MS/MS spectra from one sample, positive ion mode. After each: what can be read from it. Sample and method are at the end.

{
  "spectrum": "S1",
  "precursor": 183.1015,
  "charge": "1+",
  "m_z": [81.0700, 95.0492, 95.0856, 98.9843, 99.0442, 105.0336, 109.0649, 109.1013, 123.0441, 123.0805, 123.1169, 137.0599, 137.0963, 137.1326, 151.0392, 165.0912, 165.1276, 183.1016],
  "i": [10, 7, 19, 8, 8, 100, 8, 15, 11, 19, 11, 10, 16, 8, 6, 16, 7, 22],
  "label": ["C6H9+", "C6H7O+ (loss of C4H8O2)", "C7H11+ (loss of C3H4O3)", "", "C5H7O2+ (loss of C5H8O)", "C7H5O+ (loss of C3H10O2)", "C7H9O+ (loss of C3H6O2)", "C8H13+ (loss of C2H2O3)", "C7H7O2+ (loss of C3H8O)", "C8H11O+ (loss of C2H4O2)", "", "C8H9O2+ (loss of C2H6O)", "C9H13O+ (loss of CH2O2)", "", "", "C10H13O2+ (loss of H2O)", "", "C10H15O3+ precursor"]
}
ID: Ion C10H15O3+, likely [M+H]+ of C10H14O3; structure open. RT 9.2 min.

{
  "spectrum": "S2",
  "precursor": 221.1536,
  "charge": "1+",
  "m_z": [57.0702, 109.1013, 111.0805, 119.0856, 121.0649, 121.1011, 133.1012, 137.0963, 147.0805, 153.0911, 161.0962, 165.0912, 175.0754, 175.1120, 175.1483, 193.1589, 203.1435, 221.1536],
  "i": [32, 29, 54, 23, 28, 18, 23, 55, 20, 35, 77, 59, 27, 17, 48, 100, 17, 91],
  "label": ["C4H9+", "C8H13+", "C7H11O+", "C9H11+", "C8H9O+", "C9H13+", "C10H13+ (loss of C4H8O2)", "C9H13O+ (loss of C5H8O)", "C10H11O+ (loss of C4H10O)", "C9H13O2+ (loss of C5H8)", "C11H13O+ (loss of C3H8O)", "C10H13O2+ (loss of C4H8)", "", "C12H15O+ (loss of C2H6O)", "C13H19+ (loss of CH2O2)", "C13H21O+ (loss of CO)", "C14H19O+ (loss of H2O)", "C14H21O2+ precursor"]
}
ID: The ion is C14H21O2+. RT 9.2 min.

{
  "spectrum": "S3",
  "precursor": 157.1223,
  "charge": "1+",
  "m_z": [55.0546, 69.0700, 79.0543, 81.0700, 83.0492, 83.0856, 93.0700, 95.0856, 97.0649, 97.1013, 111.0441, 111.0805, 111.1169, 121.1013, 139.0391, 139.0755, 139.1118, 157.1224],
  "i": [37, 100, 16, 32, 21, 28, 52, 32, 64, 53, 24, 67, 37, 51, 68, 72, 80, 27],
  "label": ["C4H7+", "C5H9+ (loss of C4H8O2)", "C6H7+ (loss of C3H10O2)", "C6H9+ (loss of C3H8O2)", "C5H7O+ (loss of C4H10O)", "C6H11+ (loss of C3H6O2)", "C7H9+ (loss of C2H8O2)", "C7H11+ (loss of C2H6O2)", "C6H9O+ (loss of C3H8O)", "C7H13+ (loss of C2H4O2)", "", "C7H11O+ (loss of C2H6O)", "C8H15+ (loss of CH2O2)", "C9H13+ (loss of 2 H2O)", "", "", "C9H15O+ (loss of H2O)", "C9H17O2+ precursor"]
}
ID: Ion C9H17O2+, likely [M+H]+ of C9H16O2; structure open. Likely class: Lactones. RT 9.2 min.
Chance of each structure for C9H16O2 [M+H]+: 3% Hept-trans-2-en-1-yl acetate, CCCCC=CCOC(C)=O; 3% hex-2-en-1-yl propanoate, CCCC=CCOC(=O)CC; 3% Delta-nonalactone, CCCCC1CCCC(=O)O1; 3% Allyl hexanoate, C=CCOC(=O)CCCCC; 88% none of these

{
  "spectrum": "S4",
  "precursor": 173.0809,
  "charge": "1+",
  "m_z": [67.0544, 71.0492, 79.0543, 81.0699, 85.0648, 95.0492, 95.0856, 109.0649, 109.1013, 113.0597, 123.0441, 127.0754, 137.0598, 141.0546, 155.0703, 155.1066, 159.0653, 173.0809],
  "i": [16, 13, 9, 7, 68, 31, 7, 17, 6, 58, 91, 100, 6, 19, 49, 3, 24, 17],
  "label": ["C5H7+", "C4H7O+", "C6H7+ (loss of C2H6O4)", "C6H9+ (loss of C2H4O4)", "C5H9O+ (loss of C3H4O3)", "C6H7O+ (loss of C2H6O3)", "C7H11+ (loss of CH2O4)", "C7H9O+ (loss of CH2O2 + H2O)", "", "C6H9O2+ (loss of C2H4O2)", "C7H7O2+ (loss of CH6O2)", "C7H11O2+ (loss of CH2O2)", "C8H9O2+ (loss of 2 H2O)", "C7H9O3+ (loss of CH4O)", "C8H11O3+ (loss of H2O)", "", "C7H11O4+ (loss of CH2)", "C8H13O4+ precursor"]
}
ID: The ion is C8H13O4+. RT 9.3 min.

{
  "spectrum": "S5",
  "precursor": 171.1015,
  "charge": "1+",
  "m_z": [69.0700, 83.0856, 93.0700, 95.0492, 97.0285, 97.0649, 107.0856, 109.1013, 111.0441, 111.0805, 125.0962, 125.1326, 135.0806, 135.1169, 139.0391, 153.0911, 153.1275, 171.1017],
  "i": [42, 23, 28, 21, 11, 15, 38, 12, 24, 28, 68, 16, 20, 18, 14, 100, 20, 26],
  "label": ["C5H9+", "C6H11+ (loss of C3H4O3)", "C7H9+ (loss of C2H6O3)", "C6H7O+ (loss of C3H8O2)", "C5H5O2+ (loss of C4H10O)", "C6H9O+ (loss of C3H6O2)", "C8H11+ (loss of CH2O2 + H2O)", "C8H13+ (loss of CH2O3)", "C6H7O2+ (loss of C3H8O)", "C7H11O+ (loss of C2H4O2)", "C8H13O+ (loss of CH2O2)", "", "C9H11O+ (loss of 2 H2O)", "", "", "C9H13O2+ (loss of H2O)", "", "C9H15O3+ precursor"]
}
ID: Ion C9H15O3+, likely [M+H]+ of C9H14O3; structure open. RT 9.3 min.
Chance of each structure for C9H14O3 [M+H]+: 10% 4-hydroxybut-2-enyl 2-methylbut-2-enoate, CC=C(C)C(=O)OCC=CCO; 5% Myrotheciumone A, CC1C2CC(=O)OC2CC1(C)O; 85% none of these

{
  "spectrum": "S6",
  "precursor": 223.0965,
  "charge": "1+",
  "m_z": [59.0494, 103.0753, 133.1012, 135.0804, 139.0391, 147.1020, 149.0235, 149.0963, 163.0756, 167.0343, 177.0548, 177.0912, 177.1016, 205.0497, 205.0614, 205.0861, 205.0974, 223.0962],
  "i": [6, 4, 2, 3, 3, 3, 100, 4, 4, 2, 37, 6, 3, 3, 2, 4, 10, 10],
  "label": ["C3H7O+", "C5H11O2+", "", "", "", "", "C8H5O3+ (loss of C4H10O)", "", "C10H11O2+ (loss of C2H4O2)", "", "C10H9O3+ (loss of C2H6O)", "C11H13O2+ (loss of CH2O2)", "", "", "", "C12H13O3+ (loss of H2O)", "", "C12H15O4+ precursor"]
}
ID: Ion C12H15O4+, likely [M+H]+ of C12H14O4; structure open. RT 9.3 min.
Chance of each structure for C12H14O4 [M+H]+: 18% Diethyl phthalate, CCOC(=O)c1ccccc1C(=O)OCC; 82% none of these

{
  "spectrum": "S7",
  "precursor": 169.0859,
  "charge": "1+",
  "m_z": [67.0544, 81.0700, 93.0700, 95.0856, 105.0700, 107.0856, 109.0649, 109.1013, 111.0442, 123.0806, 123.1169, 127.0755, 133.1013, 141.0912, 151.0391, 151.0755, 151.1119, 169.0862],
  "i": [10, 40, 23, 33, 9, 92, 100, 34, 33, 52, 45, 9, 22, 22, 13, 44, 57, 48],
  "label": ["C5H7+", "C6H9+ (loss of C3H4O3)", "C7H9+ (loss of C2H4O3)", "C7H11+ (loss of C2H2O3)", "C8H9+ (loss of CH2O2 + H2O)", "C8H11+ (loss of CH2O3)", "C7H9O+ (loss of C2H4O2)", "", "C6H7O2+ (loss of C3H6O)", "C8H11O+ (loss of CH2O2)", "", "C7H11O2+ (loss of C2H2O)", "", "C8H13O2+ (loss of CO)", "", "C9H11O2+ (loss of H2O)", "", "C9H13O3+ precursor"]
}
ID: The ion is C9H13O3+. RT 9.3 min.

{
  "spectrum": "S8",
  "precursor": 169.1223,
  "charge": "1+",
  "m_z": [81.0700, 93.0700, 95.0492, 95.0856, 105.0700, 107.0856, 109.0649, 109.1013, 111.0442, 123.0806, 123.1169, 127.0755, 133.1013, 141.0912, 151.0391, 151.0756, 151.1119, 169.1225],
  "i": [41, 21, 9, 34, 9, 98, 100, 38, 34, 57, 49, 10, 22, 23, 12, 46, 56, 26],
  "label": ["C6H9+ (loss of C4H8O2)", "C7H9+ (loss of C3H8O2)", "C6H7O+ (loss of C4H10O)", "C7H11+ (loss of C3H6O2)", "C8H9+ (loss of C2H8O2)", "C8H11+ (loss of C2H6O2)", "C7H9O+ (loss of C3H8O)", "C8H13+ (loss of C2H4O2)", "C6H7O2+ (loss of C4H10)", "C8H11O+ (loss of C2H6O)", "C9H15+ (loss of CH2O2)", "C7H11O2+ (loss of C3H6)", "C10H13+ (loss of 2 H2O)", "C8H13O2+ (loss of C2H4)", "", "", "C10H15O+ (loss of H2O)", "C10H17O2+ precursor"]
}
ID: The ion is C10H17O2+. RT 9.3 min.

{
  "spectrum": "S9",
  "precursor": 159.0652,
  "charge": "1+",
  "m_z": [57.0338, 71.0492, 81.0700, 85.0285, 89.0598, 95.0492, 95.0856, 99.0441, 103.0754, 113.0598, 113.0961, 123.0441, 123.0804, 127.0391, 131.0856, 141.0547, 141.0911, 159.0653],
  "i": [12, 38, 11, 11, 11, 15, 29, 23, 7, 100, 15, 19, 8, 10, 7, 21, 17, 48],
  "label": ["C3H5O+", "C4H7O+ (loss of C3H4O3)", "C6H9+ (loss of CH2O4)", "C4H5O2+ (loss of C3H6O2)", "C4H9O2+ (loss of C3H2O2)", "C6H7O+ (loss of CH2O2 + H2O)", "", "C5H7O2+ (loss of C2H4O2)", "C5H11O2+ (loss of C2O2)", "C6H9O2+ (loss of CH2O2)", "", "C7H7O2+ (loss of 2 H2O)", "", "C6H7O3+ (loss of CH4O)", "", "C7H9O3+ (loss of H2O)", "", "C7H11O4+ precursor"]
}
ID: The ion is C7H11O4+. RT 9.3 min.

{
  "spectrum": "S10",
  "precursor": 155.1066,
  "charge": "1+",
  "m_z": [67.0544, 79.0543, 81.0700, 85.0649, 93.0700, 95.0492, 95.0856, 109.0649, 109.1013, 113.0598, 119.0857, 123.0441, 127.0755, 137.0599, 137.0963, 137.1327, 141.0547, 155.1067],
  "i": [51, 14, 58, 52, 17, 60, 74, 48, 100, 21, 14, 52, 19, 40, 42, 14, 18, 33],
  "label": ["C5H7+ (loss of C4H8O2)", "C6H7+ (loss of C3H8O2)", "C6H9+ (loss of C3H6O2)", "C5H9O+ (loss of C4H6O)", "C7H9+ (loss of C2H6O2)", "C6H7O+ (loss of C3H8O)", "C7H11+ (loss of C2H4O2)", "C7H9O+ (loss of C2H6O)", "C8H13+ (loss of CH2O2)", "C6H9O2+ (loss of C3H6)", "C9H11+ (loss of 2 H2O)", "", "C7H11O2+ (loss of C2H4)", "", "C9H13O+ (loss of H2O)", "", "", "C9H15O2+ precursor"]
}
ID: Ion C9H15O2+, likely [M+H]+ of C9H14O2; structure open. RT 9.3 min.

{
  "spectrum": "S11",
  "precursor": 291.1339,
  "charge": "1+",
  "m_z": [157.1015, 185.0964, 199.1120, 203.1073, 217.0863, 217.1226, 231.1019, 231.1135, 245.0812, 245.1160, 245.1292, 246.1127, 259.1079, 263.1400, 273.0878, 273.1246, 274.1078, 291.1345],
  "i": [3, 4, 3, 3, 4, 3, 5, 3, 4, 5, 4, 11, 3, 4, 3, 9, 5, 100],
  "label": ["C12H13+", "C13H13O+", "C14H15O+ (loss of CH4N2O3)", "C13H15O2+ (loss of C2H4N2O2)", "C13H13O3+ (loss of C2H6N2O)", "C14H17O2+ (loss of CH2N2O2)", "C14H15O3+ (loss of CH4N2O)", "C13H15N2O2+ (loss of C2H4O2)", "C14H13O4+ (loss of CH6N2)", "", "C14H17N2O2+ (loss of CH2O2)", "C14H16NO3+ (loss of CH3NO)", "C14H15N2O3+ (loss of CH4O)", "C14H19N2O3+ (loss of CO)", "", "", "C15H16NO4+ (loss of NH3)", "C15H19N2O4+ precursor"]
}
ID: The ion is C15H19N2O4+. RT 9.4 min.

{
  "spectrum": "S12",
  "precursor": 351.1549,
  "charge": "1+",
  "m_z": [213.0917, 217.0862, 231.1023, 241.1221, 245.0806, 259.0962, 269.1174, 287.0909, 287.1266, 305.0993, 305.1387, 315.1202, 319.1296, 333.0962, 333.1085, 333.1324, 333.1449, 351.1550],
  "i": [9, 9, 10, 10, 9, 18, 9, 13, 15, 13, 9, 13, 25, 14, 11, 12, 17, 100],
  "label": ["C14H13O2+", "C13H13O3+", "C14H15O3+", "C16H17O2+", "C14H13O4+", "C15H15O4+ (loss of C2H8N2O2)", "", "C16H15O5+ (loss of CH8N2O)", "", "", "", "", "C16H19N2O5+ (loss of CH4O)", "", "", "", "C17H21N2O5+ (loss of H2O)", "C17H23N2O6+ precursor"]
}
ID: Best ion formula, uncertain: C17H23N2O6+. RT 9.4 min.

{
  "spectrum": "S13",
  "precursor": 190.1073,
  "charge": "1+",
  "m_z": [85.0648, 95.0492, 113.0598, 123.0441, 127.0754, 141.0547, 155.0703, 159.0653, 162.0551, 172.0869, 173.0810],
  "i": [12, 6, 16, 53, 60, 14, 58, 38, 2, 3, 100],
  "label": ["C5H9O+", "C6H7O+ (loss of C2H9NO3)", "C6H9O2+ (loss of C2H7NO2)", "C7H7O2+ (loss of CH9NO2)", "C7H11O2+ (loss of CH5NO2)", "C7H9O3+ (loss of CH7NO)", "C8H11O3+ (loss of H2O + NH3)", "C7H11O4+ (loss of CH5N)", "", "", "C8H13O4+ (loss of NH3)"]
}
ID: The ion is C8H16NO4+. RT 9.5 min.

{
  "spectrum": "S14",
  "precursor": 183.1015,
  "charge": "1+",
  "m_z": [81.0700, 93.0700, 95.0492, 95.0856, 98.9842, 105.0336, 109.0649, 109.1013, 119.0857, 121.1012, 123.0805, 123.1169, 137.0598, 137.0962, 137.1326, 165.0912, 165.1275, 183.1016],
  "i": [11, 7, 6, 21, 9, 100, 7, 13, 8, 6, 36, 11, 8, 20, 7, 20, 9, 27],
  "label": ["C6H9+", "C7H9+ (loss of C3H6O3)", "C6H7O+ (loss of C4H8O2)", "C7H11+ (loss of C3H4O3)", "", "C7H5O+ (loss of C3H10O2)", "C7H9O+ (loss of C3H6O2)", "C8H13+ (loss of C2H2O3)", "C9H11+ (loss of CH2O2 + H2O)", "C9H13+ (loss of CH2O3)", "C8H11O+ (loss of C2H4O2)", "", "C8H9O2+ (loss of C2H6O)", "C9H13O+ (loss of CH2O2)", "", "C10H13O2+ (loss of H2O)", "", "C10H15O3+ precursor"]
}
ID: Ion C10H15O3+, likely [M+H]+ of C10H14O3; structure open. RT 9.5 min.

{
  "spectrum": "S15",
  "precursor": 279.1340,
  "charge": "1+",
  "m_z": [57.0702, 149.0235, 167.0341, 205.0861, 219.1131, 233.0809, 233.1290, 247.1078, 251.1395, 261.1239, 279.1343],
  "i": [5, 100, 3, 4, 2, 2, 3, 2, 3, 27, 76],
  "label": ["C4H9+", "C8H5O3+", "", "", "", "", "", "", "", "C14H17N2O3+ (loss of H2O)", "C14H19N2O4+ precursor"]
}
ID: The ion is C14H19N2O4+. RT 9.6 min.

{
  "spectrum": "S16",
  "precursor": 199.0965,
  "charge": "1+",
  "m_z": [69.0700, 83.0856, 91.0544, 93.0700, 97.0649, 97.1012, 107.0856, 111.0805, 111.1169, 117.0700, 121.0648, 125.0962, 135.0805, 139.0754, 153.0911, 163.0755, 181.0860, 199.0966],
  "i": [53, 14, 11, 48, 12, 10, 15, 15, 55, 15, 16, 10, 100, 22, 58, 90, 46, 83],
  "label": ["C5H9+", "C6H11+", "C7H7+", "C7H9+", "C6H9O+", "C7H13+", "C8H11+ (loss of C2H4O4)", "C7H11O+ (loss of C3H4O3)", "C8H15+ (loss of C2O4)", "C9H9+ (loss of CH6O4)", "C8H9O+ (loss of C2H6O3)", "C8H13O+ (loss of C2H2O3)", "C9H11O+ (loss of CH2O2 + H2O)", "C8H11O2+ (loss of C2H4O2)", "C9H13O2+ (loss of CH2O2)", "C10H11O2+ (loss of 2 H2O)", "C10H13O3+ (loss of H2O)", "C10H15O4+ precursor"]
}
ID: Ion C10H15O4+, likely [M+H]+ of C10H14O4; structure open. RT 9.6 min.

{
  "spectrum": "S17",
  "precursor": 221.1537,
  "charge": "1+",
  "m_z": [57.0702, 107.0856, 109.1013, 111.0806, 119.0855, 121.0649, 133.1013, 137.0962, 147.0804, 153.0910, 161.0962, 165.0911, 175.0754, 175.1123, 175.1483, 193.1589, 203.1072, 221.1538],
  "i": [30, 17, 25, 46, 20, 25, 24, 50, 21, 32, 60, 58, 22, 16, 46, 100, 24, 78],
  "label": ["C4H9+", "C8H11+", "C8H13+", "C7H11O+", "C9H11+", "C8H9O+", "C10H13+ (loss of C4H8O2)", "C9H13O+ (loss of C5H8O)", "C10H11O+ (loss of C4H10O)", "C9H13O2+ (loss of C5H8)", "C11H13O+ (loss of C3H8O)", "C10H13O2+ (loss of C4H8)", "", "C12H15O+ (loss of C2H6O)", "C13H19+ (loss of CH2O2)", "C13H21O+ (loss of CO)", "", "C14H21O2+ precursor"]
}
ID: The ion is C14H21O2+. RT 9.6 min.

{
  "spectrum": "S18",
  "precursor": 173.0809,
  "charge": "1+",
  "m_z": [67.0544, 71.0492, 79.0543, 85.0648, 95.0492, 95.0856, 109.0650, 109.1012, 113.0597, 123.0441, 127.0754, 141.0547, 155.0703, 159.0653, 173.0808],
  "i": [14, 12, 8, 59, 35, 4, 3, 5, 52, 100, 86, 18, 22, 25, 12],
  "label": ["C5H7+", "C4H7O+", "C6H7+ (loss of C2H6O4)", "C5H9O+ (loss of C3H4O3)", "C6H7O+ (loss of C2H6O3)", "C7H11+ (loss of CH2O4)", "", "", "C6H9O2+ (loss of C2H4O2)", "C7H7O2+ (loss of CH6O2)", "C7H11O2+ (loss of CH2O2)", "C7H9O3+ (loss of CH4O)", "C8H11O3+ (loss of H2O)", "C7H11O4+ (loss of CH2)", "C8H13O4+ precursor"]
}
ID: The ion is C8H13O4+. RT 9.6 min.

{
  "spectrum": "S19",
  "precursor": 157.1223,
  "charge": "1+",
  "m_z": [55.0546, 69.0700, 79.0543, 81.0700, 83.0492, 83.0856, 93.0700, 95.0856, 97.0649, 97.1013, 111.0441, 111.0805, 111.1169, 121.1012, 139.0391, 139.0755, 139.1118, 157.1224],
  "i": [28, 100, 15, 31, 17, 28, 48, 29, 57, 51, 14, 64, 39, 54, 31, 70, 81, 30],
  "label": ["C4H7+", "C5H9+ (loss of C4H8O2)", "C6H7+ (loss of C3H10O2)", "C6H9+ (loss of C3H8O2)", "C5H7O+ (loss of C4H10O)", "C6H11+ (loss of C3H6O2)", "C7H9+ (loss of C2H8O2)", "C7H11+ (loss of C2H6O2)", "C6H9O+ (loss of C3H8O)", "C7H13+ (loss of C2H4O2)", "", "C7H11O+ (loss of C2H6O)", "C8H15+ (loss of CH2O2)", "C9H13+ (loss of 2 H2O)", "", "", "C9H15O+ (loss of H2O)", "C9H17O2+ precursor"]
}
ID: Ion C9H17O2+, likely [M+H]+ of C9H16O2; structure open. Likely class: Lactones. RT 9.6 min.
Chance of each structure for C9H16O2 [M+H]+: 3% Hept-trans-2-en-1-yl acetate, CCCCC=CCOC(C)=O; 3% hex-2-en-1-yl propanoate, CCCC=CCOC(=O)CC; 3% Delta-nonalactone, CCCCC1CCCC(=O)O1; 3% Allyl hexanoate, C=CCOC(=O)CCCCC; 88% none of these

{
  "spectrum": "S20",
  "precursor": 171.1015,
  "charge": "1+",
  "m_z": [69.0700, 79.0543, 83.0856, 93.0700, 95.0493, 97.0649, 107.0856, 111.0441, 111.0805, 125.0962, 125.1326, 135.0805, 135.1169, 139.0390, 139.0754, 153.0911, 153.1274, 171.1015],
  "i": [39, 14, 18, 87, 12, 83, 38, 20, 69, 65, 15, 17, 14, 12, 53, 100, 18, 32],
  "label": ["C5H9+", "C6H7+ (loss of C3H8O3)", "C6H11+ (loss of C3H4O3)", "C7H9+ (loss of C2H6O3)", "C6H7O+ (loss of C3H8O2)", "C6H9O+ (loss of C3H6O2)", "C8H11+ (loss of CH2O2 + H2O)", "C6H7O2+ (loss of C3H8O)", "C7H11O+ (loss of C2H4O2)", "C8H13O+ (loss of CH2O2)", "", "C9H11O+ (loss of 2 H2O)", "", "", "C8H11O2+ (loss of CH4O)", "C9H13O2+ (loss of H2O)", "", "C9H15O3+ precursor"]
}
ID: Ion C9H15O3+, likely [M+H]+ of C9H14O3; structure open. RT 9.6 min.

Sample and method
Listed for the study as a whole: Synechococcus, environmental samples
MS platform: Q Exactive HF
Preparation in this study: Extracts analysed by reversed-phase LC-MS/MS on a Q Exactive HF in positive mode; triplicate injections.
Method: positive mode LC-MS/MS, Q Exactive HF
Material: marine dissolved organic matter
Data set: DOM Interlab-LCMS 2021 - Lab24
Keywords: InterLab Study, DOM
Accession: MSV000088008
